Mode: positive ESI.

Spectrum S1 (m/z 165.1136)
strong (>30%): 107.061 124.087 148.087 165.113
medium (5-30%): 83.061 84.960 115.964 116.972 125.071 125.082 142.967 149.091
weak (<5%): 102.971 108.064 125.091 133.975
Ion formula C8H13N4+; adduct and structure open. (p = 1.00). RT = 7.8 min.
Fragment ions: 165.113 = C8H13N4+ precursor; 148.087 = C8H10N3+ loss of NH3; 125.082 = C5H9N4+ loss of C3H4; 124.087 = C6H10N3+ loss of C2H3N; 107.061 = C6H7N2+ loss of C2H6N2; 83.061 = C4H7N2+ loss of C4H6N2

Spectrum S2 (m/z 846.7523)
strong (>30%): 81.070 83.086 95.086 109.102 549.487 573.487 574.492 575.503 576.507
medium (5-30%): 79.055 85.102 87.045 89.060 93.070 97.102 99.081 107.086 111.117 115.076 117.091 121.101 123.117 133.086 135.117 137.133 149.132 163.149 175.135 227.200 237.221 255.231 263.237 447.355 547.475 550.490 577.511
[M+NH4]+ of TG 50:3, C53H96O6 (rule-based lipid annotation). RT = 6.3 min.
Fragment ions: 575.503 = C37H67O4+; 573.487 = C37H65O4+; 549.487 = C35H65O4+; 547.475 = C35H63O4+; 263.237 = C18H31O+; 255.231 = C16H31O2+; 237.221 = C16H29O+; 227.200 = C14H27O2+; 175.135 = C12H17N+•; 163.149 = C12H19+; 149.132 = C11H17+; 137.133 = C10H17+; 135.117 = C10H15+; 123.117 = C9H15+; 121.101 = C9H13+; 117.091 = C6H13O2+; 115.076 = C6H11O2+; 111.117 = C8H15+; 109.102 = C8H13+; 107.086 = C8H11+; 99.081 = C6H11O+; 97.102 = C7H13+; 95.086 = C7H11+; 93.070 = C7H9+; 87.045 = C4H7O2+; 85.102 = C6H13+; 83.086 = C6H11+; 81.070 = C6H9+; 79.055 = C6H7+

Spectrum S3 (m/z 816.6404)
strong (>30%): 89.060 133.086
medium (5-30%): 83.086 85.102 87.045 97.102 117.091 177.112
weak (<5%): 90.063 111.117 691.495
Likely formula C42H86O13 ([M+NH4]+, ion C42H90NO13+). (p = 0.97). RT = 6.3 min.
Fragment ions: 177.112 = C8H17O4+; 133.086 = C6H13O3+; 117.091 = C6H13O2+; 111.117 = C8H15+; 97.102 = C7H13+; 89.060 = C4H9O2+; 87.045 = C4H7O2+; 85.102 = C6H13+; 83.086 = C6H11+
Chance of each structure for C42H86O13 [M+NH4]+: 0.30 CCCCCCCCCCCCCCCCCCOCCOCCOCCOCCOCCOCCOCCOCCOCCOCCOCCOCCO; 0.70 not listed

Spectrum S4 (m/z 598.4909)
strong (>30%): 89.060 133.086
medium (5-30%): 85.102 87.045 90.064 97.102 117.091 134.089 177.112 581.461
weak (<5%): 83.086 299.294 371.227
Ion formula C31H68NO9+; adduct and structure open. (p = 1.00). RT = 6.3 min.
Fragment ions: 581.461 = C31H65O9+ loss of NH3; 371.227 = C16H35O9+; 299.294 = C19H39O2+; 117.091 = C6H13O2+; 97.102 = C7H13+; 87.045 = C4H7O2+; 85.102 = C6H13+; 83.086 = C6H11+

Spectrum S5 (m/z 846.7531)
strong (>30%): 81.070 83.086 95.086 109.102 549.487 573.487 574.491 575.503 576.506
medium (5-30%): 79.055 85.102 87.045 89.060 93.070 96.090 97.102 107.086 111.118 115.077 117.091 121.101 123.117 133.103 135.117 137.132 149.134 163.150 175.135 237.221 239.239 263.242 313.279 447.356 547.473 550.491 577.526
[M+NH4]+ of TG 50:3, C53H96O6 (rule-based lipid annotation). Sum composition; the individual chains are not resolved. RT = 6.7 min.
Fragment ions: 575.503 = C37H67O4+; 573.487 = C37H65O4+; 549.487 = C35H65O4+; 547.473 = C35H63O4+; 237.221 = C16H29O+; 137.132 = C10H17+; 135.117 = C10H15+; 123.117 = C9H15+; 121.101 = C9H13+; 117.091 = C6H13O2+; 109.102 = C8H13+; 107.086 = C8H11+; 97.102 = C7H13+; 95.086 = C7H11+; 93.070 = C7H9+; 85.102 = C6H13+; 83.086 = C6H11+; 81.070 = C6H9+; 79.055 = C6H7+

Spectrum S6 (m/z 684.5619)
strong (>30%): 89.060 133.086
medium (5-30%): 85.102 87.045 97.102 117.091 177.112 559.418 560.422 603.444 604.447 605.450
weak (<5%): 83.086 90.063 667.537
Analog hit: Polidocanol | CCCCCCCCCCCCOCCOCCOCCOCCOCCOCCOCCOCCOCCO | [M+NH4]+ | delta +84.0939 | +C6H12. Formula C36H74O10, [M+NH4]+. The scaffold is a hypothesis. RT = 6.3 min.
Fragment ions: 667.537 = C36H75O10+ loss of NH3; 117.091 = C6H13O2+; 97.102 = C7H13+; 87.045 = C4H7O2+; 85.102 = C6H13+; 83.086 = C6H11+

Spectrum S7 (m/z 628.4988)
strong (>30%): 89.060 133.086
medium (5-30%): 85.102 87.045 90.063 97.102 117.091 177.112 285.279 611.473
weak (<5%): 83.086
Ion formula C32H70NO10+; adduct and structure open. (p = 0.96). RT = 6.0 min.
Fragment ions: 611.473 = C32H67O10+ loss of NH3; 285.279 = C18H37O2+; 177.112 = C8H17O4+; 133.086 = C6H13O3+; 117.091 = C6H13O2+; 97.102 = C7H13+; 89.060 = C4H9O2+; 87.045 = C4H7O2+; 85.102 = C6H13+; 83.086 = C6H11+

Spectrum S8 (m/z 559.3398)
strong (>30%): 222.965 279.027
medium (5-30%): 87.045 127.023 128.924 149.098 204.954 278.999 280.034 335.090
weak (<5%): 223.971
No annotation. RT = 7.1 min

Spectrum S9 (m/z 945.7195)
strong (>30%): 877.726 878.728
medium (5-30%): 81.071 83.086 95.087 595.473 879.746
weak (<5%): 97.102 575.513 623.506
No confident match or formula. RT = 7.2 min

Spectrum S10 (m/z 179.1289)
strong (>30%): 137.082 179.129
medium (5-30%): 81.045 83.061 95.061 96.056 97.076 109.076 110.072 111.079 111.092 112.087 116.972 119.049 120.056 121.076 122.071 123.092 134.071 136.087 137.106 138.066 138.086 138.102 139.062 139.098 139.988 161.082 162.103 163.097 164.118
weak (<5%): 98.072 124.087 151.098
Ion formula C9H15N4+; adduct and structure open. (p = 0.99). RT = 7.4 min.
Fragment ions: 179.129 = C9H15N4+ precursor; 163.097 = C8H11N4+ loss of CH4; 162.103 = C9H12N3+ loss of NH3; 151.098 = C7H11N4+ loss of C2H4; 139.098 = C6H11N4+ loss of C3H4; 138.102 = C7H12N3+ loss of C2H3N; 137.082 = C6H9N4+ loss of C3H6; 136.087 = C7H10N3+ loss of C2H5N; 134.071 = C7H8N3+ loss of C2H7N; 124.087 = C6H10N3+ loss of C3H5N; 122.071 = C6H8N3+ loss of C3H7N; 121.076 = C7H9N2+ loss of C2H6N2; 120.056 = C6H6N3+ loss of C3H9N; 112.087 = C5H10N3+ loss of C4H5N; 111.092 = C6H11N2+ loss of C3H4N2; 110.072 = C5H8N3+ loss of C4H7N; 109.076 = C6H9N2+ loss of C3H6N2; 98.072 = C4H8N3+ loss of C5H7N; 97.076 = C5H9N2+ loss of C4H6N2; 96.056 = C4H6N3+ loss of C5H9N; 95.061 = C5H7N2+ loss of C4H8N2; 83.061 = C4H7N2+ loss of C5H8N2; 81.045 = C4H5N2+ loss of C5H10N2

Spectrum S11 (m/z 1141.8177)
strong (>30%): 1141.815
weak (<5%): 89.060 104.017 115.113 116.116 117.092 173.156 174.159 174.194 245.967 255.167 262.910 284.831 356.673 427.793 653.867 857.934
Unassigned. RT = 6.4 min

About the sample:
Source: Homo sapiens
Instrument: Q Exactive
Preparation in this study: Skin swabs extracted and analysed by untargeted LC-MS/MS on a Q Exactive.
Material: skin swab
Dataset: MS Person Group 2
Repository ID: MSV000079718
